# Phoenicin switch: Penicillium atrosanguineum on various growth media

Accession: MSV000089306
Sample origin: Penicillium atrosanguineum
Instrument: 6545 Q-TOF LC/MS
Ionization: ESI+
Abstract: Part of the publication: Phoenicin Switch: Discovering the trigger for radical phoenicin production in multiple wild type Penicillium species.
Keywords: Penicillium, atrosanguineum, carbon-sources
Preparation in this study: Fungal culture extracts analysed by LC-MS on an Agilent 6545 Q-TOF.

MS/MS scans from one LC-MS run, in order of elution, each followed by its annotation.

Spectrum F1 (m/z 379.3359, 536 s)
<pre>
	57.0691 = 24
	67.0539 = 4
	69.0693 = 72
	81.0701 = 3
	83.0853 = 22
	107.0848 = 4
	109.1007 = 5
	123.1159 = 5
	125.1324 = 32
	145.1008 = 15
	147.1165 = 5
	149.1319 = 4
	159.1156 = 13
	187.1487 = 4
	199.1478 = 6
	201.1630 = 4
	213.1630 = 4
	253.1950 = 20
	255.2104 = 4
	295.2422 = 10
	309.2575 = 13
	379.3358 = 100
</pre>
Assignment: The ion is C28H43+. Likely class: Steroids and steroid derivatives. Estimated probability 1.00.
Structure candidates, most likely first: Ergosterol, CC(C)C(C)C=CC(C)C1CCC2C3=CC=C4CC(O)CCC4(C)C3CCC21C as [M+H-H2O]+ 0.26; CC(C)C(C)C=CC(C)C1CCC2C3C(O)C=C4CC(O)CCC4(C)C3CCC12C as [M+H-2H2O]+ 0.08; CC1=C(C=CC2=CCCC3(C)C2CCC3C(C)C=CC(C)C(C)C)CC(O)CC1 as [M+H-H2O]+ 0.04; ergosta-7,22-diene-3beta,6beta-diol, CC(C)C(C)C=CC(C)C1CCC2C3=CC(O)C4CC(O)CCC4(C)C3CCC21C as [M+H-2H2O]+ 0.03; other 0.59
Fragment ions: 379.3358: C28H43+ (precursor); 309.2575: C23H33+ loss of C5H10; 295.2422: C22H31+ loss of C6H12; 255.2104: C19H27+ loss of C9H16; 253.1950: C19H25+ loss of C9H18; 213.1630: C16H21+ loss of C12H22; 201.1630: C15H21+ loss of C13H22; 199.1478: C15H19+ loss of C13H24; 187.1487: C14H19+ loss of C14H24; 149.1319: C11H17+; 147.1165: C11H15+; 145.1008: C11H13+; 125.1324: C9H17+; 123.1159: C9H15+; 109.1007: C8H13+; 107.0848: C8H11+; 83.0853: C6H11+; 81.0701: C6H9+; 69.0693: C5H9+; 67.0539: C5H7+; 57.0691: C4H9+

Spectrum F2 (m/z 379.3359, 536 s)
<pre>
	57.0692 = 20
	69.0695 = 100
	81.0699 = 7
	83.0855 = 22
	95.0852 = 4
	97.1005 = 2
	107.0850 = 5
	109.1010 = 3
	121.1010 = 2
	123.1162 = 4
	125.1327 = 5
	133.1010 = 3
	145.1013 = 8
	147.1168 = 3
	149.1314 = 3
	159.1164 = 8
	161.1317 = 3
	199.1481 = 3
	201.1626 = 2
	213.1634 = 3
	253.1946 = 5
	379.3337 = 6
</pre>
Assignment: The ion is C28H43+. Estimated probability 1.00.
Structure candidates, most likely first: Ergosterol, CC(C)C(C)C=CC(C)C1CCC2C3=CC=C4CC(O)CCC4(C)C3CCC21C as [M+H-H2O]+ 0.26; CC(C)C(C)C=CC(C)C1CCC2C3C(O)C=C4CC(O)CCC4(C)C3CCC12C as [M+H-2H2O]+ 0.08; CC1=C(C=CC2=CCCC3(C)C2CCC3C(C)C=CC(C)C(C)C)CC(O)CC1 as [M+H-H2O]+ 0.04; ergosta-7,22-diene-3beta,6beta-diol, CC(C)C(C)C=CC(C)C1CCC2C3=CC(O)C4CC(O)CCC4(C)C3CCC21C as [M+H-2H2O]+ 0.03; other 0.59
Fragment ions: 379.3337: C28H43+ (precursor); 253.1946: C19H25+ loss of C9H18; 159.1164: C12H15+; 145.1013: C11H13+; 125.1327: C9H17+; 107.0850: C8H11+; 83.0855: C6H11+; 81.0699: C6H9+; 69.0695: C5H9+; 57.0692: C4H9+

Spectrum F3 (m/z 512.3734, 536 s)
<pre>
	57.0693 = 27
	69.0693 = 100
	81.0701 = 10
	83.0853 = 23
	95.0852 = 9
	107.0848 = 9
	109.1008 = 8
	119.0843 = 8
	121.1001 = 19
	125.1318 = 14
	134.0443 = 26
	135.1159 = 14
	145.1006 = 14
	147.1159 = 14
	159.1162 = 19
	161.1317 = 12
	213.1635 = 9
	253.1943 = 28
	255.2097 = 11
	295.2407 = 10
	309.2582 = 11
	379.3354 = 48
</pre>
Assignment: Best ion formula, uncertain: C32H50NO4+. Estimated probability 0.76.
Fragment ions: 379.3354: C28H43+ loss of C4H7NO4; 309.2582: C23H33+; 295.2407: C22H31+; 255.2097: C19H27+; 253.1943: C19H25+; 213.1635: C16H21+; 161.1317: C12H17+; 159.1162: C12H15+; 147.1159: C11H15+; 145.1006: C11H13+; 135.1159: C10H15+; 134.0443: C4H8NO4+; 125.1318: C9H17+; 121.1001: C9H13+; 109.1008: C8H13+; 107.0848: C8H11+; 95.0852: C7H11+; 83.0853: C6H11+; 81.0701: C6H9+; 69.0693: C5H9+; 57.0693: C4H9+

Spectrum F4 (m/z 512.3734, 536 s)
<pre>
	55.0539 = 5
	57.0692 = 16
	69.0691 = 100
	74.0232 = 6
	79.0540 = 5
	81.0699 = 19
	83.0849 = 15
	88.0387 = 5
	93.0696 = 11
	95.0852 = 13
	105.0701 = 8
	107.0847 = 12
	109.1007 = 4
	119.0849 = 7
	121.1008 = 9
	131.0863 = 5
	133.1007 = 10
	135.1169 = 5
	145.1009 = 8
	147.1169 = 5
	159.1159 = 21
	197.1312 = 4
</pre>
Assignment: The ion is C32H50NO4+. Likely class: Steroids and steroid derivatives. Estimated probability 0.96.
Fragment ions: 159.1159: C12H15+; 147.1169: C11H15+; 145.1009: C11H13+; 135.1169: C10H15+; 133.1007: C10H13+; 131.0863: C10H11+; 121.1008: C9H13+; 119.0849: C9H11+; 107.0847: C8H11+; 105.0701: C8H9+; 95.0852: C7H11+; 93.0696: C7H9+; 88.0387: C3H6NO2+; 83.0849: C6H11+; 81.0699: C6H9+; 79.0540: C6H7+; 74.0232: C2H4NO2+; 69.0691: C5H9+; 57.0692: C4H9+; 55.0539: C4H7+

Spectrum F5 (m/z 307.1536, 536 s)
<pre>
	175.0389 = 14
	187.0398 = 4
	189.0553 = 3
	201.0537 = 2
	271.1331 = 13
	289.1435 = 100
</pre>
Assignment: Ion C17H23O5+, likely [M+H]+ of C17H22O5; structure open. Estimated probability 0.96.
Fragment ions: 289.1435: C17H21O4+ loss of H2O; 271.1331: C17H19O3+ loss of 2 H2O; 175.0389: C10H7O3+ loss of C7H16O2

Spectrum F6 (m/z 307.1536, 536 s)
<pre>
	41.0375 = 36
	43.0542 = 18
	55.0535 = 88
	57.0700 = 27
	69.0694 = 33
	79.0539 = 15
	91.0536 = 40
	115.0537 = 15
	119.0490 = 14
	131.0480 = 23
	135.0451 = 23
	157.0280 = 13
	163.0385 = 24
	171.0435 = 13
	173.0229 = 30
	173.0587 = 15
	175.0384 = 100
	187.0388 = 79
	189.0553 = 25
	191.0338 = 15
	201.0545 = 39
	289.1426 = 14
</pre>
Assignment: Ion C17H23O5+, likely [M+H]+ of C17H22O5; structure open. Estimated probability 0.93.
Structure candidates for C17H22O5 [M+H]+, most likely first: CCCCCCCC1CC2=CC(=O)C(C(=O)O)=C(O)C2=CO1 0.15; other 0.85
Fragment ions: 289.1426: C17H21O4+ loss of H2O; 191.0338: C10H7O4+ loss of C7H16O; 189.0553: C11H9O3+ loss of C6H14O2; 175.0384: C10H7O3+ loss of C7H16O2; 173.0587: C11H9O2+ loss of C6H14O3; 163.0385: C9H7O3+ loss of C8H16O2; 131.0480: C9H7O+ loss of C8H16O4; 119.0490: C8H7O+ loss of C9H16O4; 115.0537: C9H7+ loss of C8H16O5; 91.0536: C7H7+; 79.0539: C6H7+; 69.0694: C5H9+; 57.0700: C4H9+; 55.0535: C4H7+; 43.0542: C3H7+

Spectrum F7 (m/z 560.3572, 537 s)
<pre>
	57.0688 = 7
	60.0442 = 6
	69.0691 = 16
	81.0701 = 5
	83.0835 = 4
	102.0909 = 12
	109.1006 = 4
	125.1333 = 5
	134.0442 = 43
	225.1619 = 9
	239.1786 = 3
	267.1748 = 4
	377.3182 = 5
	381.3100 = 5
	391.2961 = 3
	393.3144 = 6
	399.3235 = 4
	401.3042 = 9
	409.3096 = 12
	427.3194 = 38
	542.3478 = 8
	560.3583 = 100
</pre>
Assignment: Best ion formula, uncertain: C32H50NO7+. Estimated probability 0.78.
Fragment ions: 560.3583: C32H50NO7+ (precursor); 542.3478: C32H48NO6+ loss of H2O; 427.3194: C28H43O3+ loss of C4H7NO4; 409.3096: C28H41O2+ loss of C4H9NO5; 401.3042: C26H41O3+ loss of C6H9NO4; 399.3235: C27H43O2+ loss of C5H7NO5; 393.3144: C28H41O+ loss of C4H9NO6; 377.3182: C28H41+ loss of C4H9NO7; 267.1748: C19H23O+; 239.1786: C18H23+; 134.0442: C4H8NO4+; 125.1333: C9H17+; 109.1006: C8H13+; 102.0909: C5H12NO+; 81.0701: C6H9+; 69.0691: C5H9+; 60.0442: C2H6NO+

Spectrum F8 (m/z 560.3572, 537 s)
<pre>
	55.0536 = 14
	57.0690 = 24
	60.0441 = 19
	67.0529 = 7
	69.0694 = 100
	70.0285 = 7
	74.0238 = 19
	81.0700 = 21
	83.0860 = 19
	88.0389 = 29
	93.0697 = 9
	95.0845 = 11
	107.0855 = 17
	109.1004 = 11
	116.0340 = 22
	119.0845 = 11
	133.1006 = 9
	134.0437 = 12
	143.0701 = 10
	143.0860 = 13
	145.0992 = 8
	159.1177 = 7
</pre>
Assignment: Ion C32H50NO7+, likely [M+H]+ of C32H49NO7; structure open. Likely class: Steroids and steroid derivatives. Estimated probability 0.92.
Fragment ions: 159.1177: C12H15+; 143.0860: C11H11+; 143.0701: C7H11O3+; 134.0437: C4H8NO4+; 133.1006: C10H13+; 119.0845: C9H11+; 116.0340: C4H6NO3+; 109.1004: C8H13+; 107.0855: C8H11+; 95.0845: C7H11+; 93.0697: C7H9+; 88.0389: C3H6NO2+; 83.0860: C6H11+; 81.0700: C6H9+; 74.0238: C2H4NO2+; 70.0285: C3H4NO+; 69.0694: C5H9+; 60.0441: C2H6NO+; 57.0690: C4H9+; 55.0536: C4H7+

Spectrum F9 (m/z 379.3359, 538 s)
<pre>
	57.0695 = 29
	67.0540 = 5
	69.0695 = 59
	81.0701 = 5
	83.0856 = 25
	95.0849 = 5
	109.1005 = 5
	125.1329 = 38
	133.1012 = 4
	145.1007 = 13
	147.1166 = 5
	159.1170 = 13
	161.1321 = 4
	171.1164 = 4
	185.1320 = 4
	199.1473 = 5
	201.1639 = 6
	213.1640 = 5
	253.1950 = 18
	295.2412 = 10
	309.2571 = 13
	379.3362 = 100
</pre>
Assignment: The ion is C28H43+. Estimated probability 1.00.
Structure candidates, most likely first: Ergosterol, CC(C)C(C)C=CC(C)C1CCC2C3=CC=C4CC(O)CCC4(C)C3CCC21C as [M+H-H2O]+ 0.26; CC(C)C(C)C=CC(C)C1CCC2C3C(O)C=C4CC(O)CCC4(C)C3CCC12C as [M+H-2H2O]+ 0.08; CC1=C(C=CC2=CCCC3(C)C2CCC3C(C)C=CC(C)C(C)C)CC(O)CC1 as [M+H-H2O]+ 0.04; ergosta-7,22-diene-3beta,6beta-diol, CC(C)C(C)C=CC(C)C1CCC2C3=CC(O)C4CC(O)CCC4(C)C3CCC21C as [M+H-2H2O]+ 0.03; other 0.59
Fragment ions: 379.3362: C28H43+ (precursor); 309.2571: C23H33+ loss of C5H10; 295.2412: C22H31+ loss of C6H12; 253.1950: C19H25+ loss of C9H18; 213.1640: C16H21+ loss of C12H22; 201.1639: C15H21+ loss of C13H22; 199.1473: C15H19+ loss of C13H24; 185.1320: C14H17+ loss of C14H26; 171.1164: C13H15+; 161.1321: C12H17+; 159.1170: C12H15+; 147.1166: C11H15+; 145.1007: C11H13+; 133.1012: C10H13+; 125.1329: C9H17+; 109.1005: C8H13+; 95.0849: C7H11+; 83.0856: C6H11+; 81.0701: C6H9+; 69.0695: C5H9+; 67.0540: C5H7+; 57.0695: C4H9+

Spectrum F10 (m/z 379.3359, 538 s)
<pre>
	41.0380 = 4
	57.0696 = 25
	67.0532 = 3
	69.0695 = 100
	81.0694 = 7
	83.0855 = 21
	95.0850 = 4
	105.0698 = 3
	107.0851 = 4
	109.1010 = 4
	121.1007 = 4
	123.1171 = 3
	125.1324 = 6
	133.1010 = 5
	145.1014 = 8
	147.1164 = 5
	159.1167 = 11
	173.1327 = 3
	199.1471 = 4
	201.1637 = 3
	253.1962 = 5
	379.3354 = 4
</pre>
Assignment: The ion is C28H43+. Estimated probability 1.00.
Structure candidates, most likely first: Ergosterol, CC(C)C(C)C=CC(C)C1CCC2C3=CC=C4CC(O)CCC4(C)C3CCC21C as [M+H-H2O]+ 0.26; CC(C)C(C)C=CC(C)C1CCC2C3C(O)C=C4CC(O)CCC4(C)C3CCC12C as [M+H-2H2O]+ 0.08; CC1=C(C=CC2=CCCC3(C)C2CCC3C(C)C=CC(C)C(C)C)CC(O)CC1 as [M+H-H2O]+ 0.04; ergosta-7,22-diene-3beta,6beta-diol, CC(C)C(C)C=CC(C)C1CCC2C3=CC(O)C4CC(O)CCC4(C)C3CCC21C as [M+H-2H2O]+ 0.03; other 0.59
Fragment ions: 379.3354: C28H43+ (precursor); 199.1471: C15H19+ loss of C13H24; 159.1167: C12H15+; 147.1164: C11H15+; 145.1014: C11H13+; 133.1010: C10H13+; 125.1324: C9H17+; 121.1007: C9H13+; 107.0851: C8H11+; 95.0850: C7H11+; 83.0855: C6H11+; 81.0694: C6H9+; 69.0695: C5H9+; 57.0696: C4H9+

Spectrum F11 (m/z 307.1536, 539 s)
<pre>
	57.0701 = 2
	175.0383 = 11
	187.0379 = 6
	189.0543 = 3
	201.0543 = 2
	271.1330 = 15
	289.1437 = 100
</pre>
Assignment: Ion C17H23O5+, likely [M+H]+ of C17H22O5; structure open. Estimated probability 0.96.
Fragment ions: 289.1437: C17H21O4+ loss of H2O; 271.1330: C17H19O3+ loss of 2 H2O; 175.0383: C10H7O3+ loss of C7H16O2

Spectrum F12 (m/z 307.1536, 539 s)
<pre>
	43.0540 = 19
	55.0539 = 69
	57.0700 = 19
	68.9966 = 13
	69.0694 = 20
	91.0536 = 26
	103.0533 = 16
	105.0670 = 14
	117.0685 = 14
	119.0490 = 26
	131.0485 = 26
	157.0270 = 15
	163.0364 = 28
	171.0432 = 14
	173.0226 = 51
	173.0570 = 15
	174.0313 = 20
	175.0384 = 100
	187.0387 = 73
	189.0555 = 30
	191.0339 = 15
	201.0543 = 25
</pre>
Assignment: Ion C17H23O5+, likely [M+H]+ of C17H22O5; structure open. Estimated probability 0.92.
Structure candidates for C17H22O5 [M+H]+, most likely first: CCCCCCCC1CC2=CC(=O)C(C(=O)O)=C(O)C2=CO1 0.15; other 0.85
Fragment ions: 191.0339: C10H7O4+ loss of C7H16O; 175.0384: C10H7O3+ loss of C7H16O2; 174.0313: C10H6O3+•; 131.0485: C9H7O+ loss of C8H16O4; 119.0490: C8H7O+ loss of C9H16O4; 103.0533: C8H7+; 91.0536: C7H7+; 69.0694: C5H9+; 68.9966: C3HO2+; 57.0700: C4H9+; 55.0539: C4H7+; 43.0540: C3H7+

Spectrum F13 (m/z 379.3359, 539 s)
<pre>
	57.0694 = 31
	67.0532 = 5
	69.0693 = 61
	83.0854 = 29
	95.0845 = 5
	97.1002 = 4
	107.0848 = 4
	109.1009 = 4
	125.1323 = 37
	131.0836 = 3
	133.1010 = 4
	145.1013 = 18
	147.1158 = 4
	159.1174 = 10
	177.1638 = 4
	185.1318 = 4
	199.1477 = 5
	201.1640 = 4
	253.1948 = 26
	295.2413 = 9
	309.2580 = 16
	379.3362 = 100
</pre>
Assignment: The ion is C28H43+. Estimated probability 1.00.
Structure candidates, most likely first: Ergosterol, CC(C)C(C)C=CC(C)C1CCC2C3=CC=C4CC(O)CCC4(C)C3CCC21C as [M+H-H2O]+ 0.26; CC(C)C(C)C=CC(C)C1CCC2C3C(O)C=C4CC(O)CCC4(C)C3CCC12C as [M+H-2H2O]+ 0.08; CC1=C(C=CC2=CCCC3(C)C2CCC3C(C)C=CC(C)C(C)C)CC(O)CC1 as [M+H-H2O]+ 0.04; ergosta-7,22-diene-3beta,6beta-diol, CC(C)C(C)C=CC(C)C1CCC2C3=CC(O)C4CC(O)CCC4(C)C3CCC21C as [M+H-2H2O]+ 0.03; other 0.59
Fragment ions: 379.3362: C28H43+ (precursor); 309.2580: C23H33+ loss of C5H10; 295.2413: C22H31+ loss of C6H12; 253.1948: C19H25+ loss of C9H18; 201.1640: C15H21+ loss of C13H22; 199.1477: C15H19+ loss of C13H24; 185.1318: C14H17+ loss of C14H26; 177.1638: C13H21+; 159.1174: C12H15+; 147.1158: C11H15+; 145.1013: C11H13+; 133.1010: C10H13+; 125.1323: C9H17+; 109.1009: C8H13+; 107.0848: C8H11+; 97.1002: C7H13+; 95.0845: C7H11+; 83.0854: C6H11+; 69.0693: C5H9+; 67.0532: C5H7+; 57.0694: C4H9+

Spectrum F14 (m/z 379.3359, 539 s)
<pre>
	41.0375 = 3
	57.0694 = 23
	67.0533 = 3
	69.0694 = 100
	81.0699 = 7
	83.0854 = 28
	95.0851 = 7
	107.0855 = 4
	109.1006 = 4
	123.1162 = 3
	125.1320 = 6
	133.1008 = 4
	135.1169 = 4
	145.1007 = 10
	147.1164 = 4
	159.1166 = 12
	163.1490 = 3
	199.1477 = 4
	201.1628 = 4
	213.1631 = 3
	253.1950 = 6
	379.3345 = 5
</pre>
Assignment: The ion is C28H43+. Estimated probability 1.00.
Structure candidates, most likely first: Ergosterol, CC(C)C(C)C=CC(C)C1CCC2C3=CC=C4CC(O)CCC4(C)C3CCC21C as [M+H-H2O]+ 0.26; CC(C)C(C)C=CC(C)C1CCC2C3C(O)C=C4CC(O)CCC4(C)C3CCC12C as [M+H-2H2O]+ 0.08; CC1=C(C=CC2=CCCC3(C)C2CCC3C(C)C=CC(C)C(C)C)CC(O)CC1 as [M+H-H2O]+ 0.04; ergosta-7,22-diene-3beta,6beta-diol, CC(C)C(C)C=CC(C)C1CCC2C3=CC(O)C4CC(O)CCC4(C)C3CCC21C as [M+H-2H2O]+ 0.03; other 0.59
Fragment ions: 379.3345: C28H43+ (precursor); 253.1950: C19H25+ loss of C9H18; 159.1166: C12H15+; 145.1007: C11H13+; 125.1320: C9H17+; 107.0855: C8H11+; 95.0851: C7H11+; 83.0854: C6H11+; 81.0699: C6H9+; 69.0694: C5H9+; 57.0694: C4H9+

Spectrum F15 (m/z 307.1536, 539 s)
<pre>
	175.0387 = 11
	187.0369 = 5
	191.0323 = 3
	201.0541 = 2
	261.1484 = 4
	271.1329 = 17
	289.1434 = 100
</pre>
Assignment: Ion C17H23O5+, likely [M+H]+ of C17H22O5; structure open. Estimated probability 0.96.
Fragment ions: 289.1434: C17H21O4+ loss of H2O; 271.1329: C17H19O3+ loss of 2 H2O; 261.1484: C16H21O3+ loss of CH2O2; 175.0387: C10H7O3+ loss of C7H16O2

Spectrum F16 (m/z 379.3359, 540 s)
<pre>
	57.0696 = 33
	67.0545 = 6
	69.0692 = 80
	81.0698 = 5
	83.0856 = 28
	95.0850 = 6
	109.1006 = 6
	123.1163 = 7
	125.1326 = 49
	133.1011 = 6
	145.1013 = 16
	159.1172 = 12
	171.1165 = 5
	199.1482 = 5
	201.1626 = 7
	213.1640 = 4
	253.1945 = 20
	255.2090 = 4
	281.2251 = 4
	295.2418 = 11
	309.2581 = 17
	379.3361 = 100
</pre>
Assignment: The ion is C28H43+. Likely class: Steroids and steroid derivatives. Estimated probability 1.00.
Structure candidates, most likely first: Ergosterol, CC(C)C(C)C=CC(C)C1CCC2C3=CC=C4CC(O)CCC4(C)C3CCC21C as [M+H-H2O]+ 0.26; CC(C)C(C)C=CC(C)C1CCC2C3C(O)C=C4CC(O)CCC4(C)C3CCC12C as [M+H-2H2O]+ 0.08; CC1=C(C=CC2=CCCC3(C)C2CCC3C(C)C=CC(C)C(C)C)CC(O)CC1 as [M+H-H2O]+ 0.04; ergosta-7,22-diene-3beta,6beta-diol, CC(C)C(C)C=CC(C)C1CCC2C3=CC(O)C4CC(O)CCC4(C)C3CCC21C as [M+H-2H2O]+ 0.03; other 0.59
Fragment ions: 379.3361: C28H43+ (precursor); 309.2581: C23H33+ loss of C5H10; 295.2418: C22H31+ loss of C6H12; 281.2251: C21H29+ loss of C7H14; 253.1945: C19H25+ loss of C9H18; 213.1640: C16H21+ loss of C12H22; 201.1626: C15H21+ loss of C13H22; 199.1482: C15H19+ loss of C13H24; 171.1165: C13H15+; 159.1172: C12H15+; 145.1013: C11H13+; 133.1011: C10H13+; 125.1326: C9H17+; 123.1163: C9H15+; 109.1006: C8H13+; 95.0850: C7H11+; 83.0856: C6H11+; 81.0698: C6H9+; 69.0692: C5H9+; 67.0545: C5H7+; 57.0696: C4H9+

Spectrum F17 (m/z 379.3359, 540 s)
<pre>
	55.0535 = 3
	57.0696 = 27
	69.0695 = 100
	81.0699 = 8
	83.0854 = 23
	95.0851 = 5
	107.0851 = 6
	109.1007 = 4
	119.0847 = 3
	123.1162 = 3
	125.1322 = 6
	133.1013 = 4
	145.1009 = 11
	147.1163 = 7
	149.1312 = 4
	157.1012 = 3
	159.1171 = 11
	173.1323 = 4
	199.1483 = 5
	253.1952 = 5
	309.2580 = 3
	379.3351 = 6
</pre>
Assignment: The ion is C28H43+. Estimated probability 1.00.
Structure candidates, most likely first: Ergosterol, CC(C)C(C)C=CC(C)C1CCC2C3=CC=C4CC(O)CCC4(C)C3CCC21C as [M+H-H2O]+ 0.26; CC(C)C(C)C=CC(C)C1CCC2C3C(O)C=C4CC(O)CCC4(C)C3CCC12C as [M+H-2H2O]+ 0.08; CC1=C(C=CC2=CCCC3(C)C2CCC3C(C)C=CC(C)C(C)C)CC(O)CC1 as [M+H-H2O]+ 0.04; ergosta-7,22-diene-3beta,6beta-diol, CC(C)C(C)C=CC(C)C1CCC2C3=CC(O)C4CC(O)CCC4(C)C3CCC21C as [M+H-2H2O]+ 0.03; other 0.59
Fragment ions: 379.3351: C28H43+ (precursor); 253.1952: C19H25+ loss of C9H18; 199.1483: C15H19+ loss of C13H24; 159.1171: C12H15+; 147.1163: C11H15+; 145.1009: C11H13+; 133.1013: C10H13+; 125.1322: C9H17+; 107.0851: C8H11+; 95.0851: C7H11+; 83.0854: C6H11+; 81.0699: C6H9+; 69.0695: C5H9+; 57.0696: C4H9+

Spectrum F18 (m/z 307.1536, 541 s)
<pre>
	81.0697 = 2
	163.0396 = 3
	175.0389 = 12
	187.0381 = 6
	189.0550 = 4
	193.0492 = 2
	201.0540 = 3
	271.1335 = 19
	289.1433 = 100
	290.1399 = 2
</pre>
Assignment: Ion C17H23O5+, likely [M+H]+ of C17H22O5; structure open. Estimated probability 0.96.
Fragment ions: 289.1433: C17H21O4+ loss of H2O; 271.1335: C17H19O3+ loss of 2 H2O; 189.0550: C11H9O3+ loss of C6H14O2; 175.0389: C10H7O3+ loss of C7H16O2

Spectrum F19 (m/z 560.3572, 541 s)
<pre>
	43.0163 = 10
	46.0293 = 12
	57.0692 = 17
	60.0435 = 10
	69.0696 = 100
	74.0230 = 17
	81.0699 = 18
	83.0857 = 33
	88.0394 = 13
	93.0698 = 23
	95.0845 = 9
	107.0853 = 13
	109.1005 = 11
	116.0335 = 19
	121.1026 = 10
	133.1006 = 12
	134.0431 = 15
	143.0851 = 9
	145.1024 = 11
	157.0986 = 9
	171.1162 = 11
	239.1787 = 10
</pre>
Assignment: Ion C32H50NO7+, likely [M+H]+ of C32H49NO7; structure open. Estimated probability 0.91.
Fragment ions: 239.1787: C18H23+; 171.1162: C13H15+; 143.0851: C11H11+; 133.1006: C10H13+; 116.0335: C4H6NO3+; 109.1005: C8H13+; 107.0853: C8H11+; 95.0845: C7H11+; 93.0698: C7H9+; 88.0394: C3H6NO2+; 83.0857: C6H11+; 81.0699: C6H9+; 74.0230: C2H4NO2+; 69.0696: C5H9+; 60.0435: C2H6NO+; 57.0692: C4H9+; 46.0293: CH4NO+

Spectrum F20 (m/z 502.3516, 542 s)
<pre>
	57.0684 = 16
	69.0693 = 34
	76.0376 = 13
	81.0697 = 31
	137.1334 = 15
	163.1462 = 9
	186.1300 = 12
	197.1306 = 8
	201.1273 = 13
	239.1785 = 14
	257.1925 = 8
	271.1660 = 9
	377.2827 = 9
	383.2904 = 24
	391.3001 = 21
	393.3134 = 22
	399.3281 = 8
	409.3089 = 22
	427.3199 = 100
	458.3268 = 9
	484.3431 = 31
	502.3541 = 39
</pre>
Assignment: The ion is C30H48NO5+. Estimated probability 0.92.
Fragment ions: 502.3541: C30H48NO5+ (precursor); 484.3431: C30H46NO4+ loss of H2O; 458.3268: C28H44NO4+ loss of C2H4O; 427.3199: C28H43O3+ loss of C2H5NO2; 409.3089: C28H41O2+ loss of C2H7NO3; 393.3134: C28H41O+ loss of C2H7NO4; 391.3001: C28H39O+ loss of C2H9NO4; 377.2827: C27H37O+ loss of C3H11NO4; 239.1785: C18H23+; 201.1273: C14H17O+; 81.0697: C6H9+; 69.0693: C5H9+
